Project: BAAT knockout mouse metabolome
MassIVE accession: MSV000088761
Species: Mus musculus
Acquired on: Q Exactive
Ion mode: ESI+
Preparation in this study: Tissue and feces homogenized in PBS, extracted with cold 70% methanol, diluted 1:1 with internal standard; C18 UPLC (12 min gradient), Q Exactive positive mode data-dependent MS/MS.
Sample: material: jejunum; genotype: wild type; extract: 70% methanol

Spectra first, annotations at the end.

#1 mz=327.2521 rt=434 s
55.0545[0.36] <C4H7+>
57.0338[0.24] <C3H5O+>
67.0542[0.68] <C5H7+>
69.0699[0.50] <C5H9+>
71.0489[0.24] <C4H7O+>
79.0540[0.59] <C6H7+>
81.0697[0.87] <C6H9+>
83.0853[0.31] <C6H11+>
91.0542[0.57] <C7H7+>
93.0697[1.00] <C7H9+>
95.0491[0.60] <C6H7O+>
95.0851[0.61] <C7H11+>
105.0697[0.32] <C8H9+>
107.0855[0.50] <C8H11+>
109.1013[0.33] <C8H13+>
119.0855[0.25] <C9H11+>
121.1013[0.49] <C9H13+>
131.0853[0.25] <C10H11+>
133.1013[0.28] <C10H13+>
135.1167[0.34] <C10H15+>
149.1328[0.25] <C11H17+>
152.0616[0.66]
153.0696[0.41]
168.0560[0.25]
173.1319[0.30] <C13H17+>
233.0360[0.56]
251.0469[0.29]
277.2147[0.31]
#2 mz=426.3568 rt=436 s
57.0337[0.04]
60.0809[0.11] <C3H10N+>
69.0699[0.02]
83.0854[0.02]
85.0283[1.00] <C4H5O2+>
144.1019[0.03]
367.2840[0.03]
426.3569[0.60] <C25H48NO4+ precursor>
#3 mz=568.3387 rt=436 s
60.0809[0.17] <C3H10N+>
71.0729[0.06]
86.0963[0.53] <C5H12N+>
98.9840[0.03]
104.1068[1.00] <C5H14NO+>
124.9996[0.27] <C2H6O4P+>
184.0731[0.96] <C5H15NO4P+>
550.3278[0.07] <C30H49NO6P+ (loss of H2O)>
568.3386[0.27] <C30H51NO7P+ precursor>

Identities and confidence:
1 (327.2521): Likely formula C19H34O4 ([M+H]+, ion C19H35O4+).
2 (426.3568): Ion formula C25H48NO4+; adduct and structure open.
3 (568.3387): Level 3: LPC 22:6 | C30H50NO7P | [M+H]+.
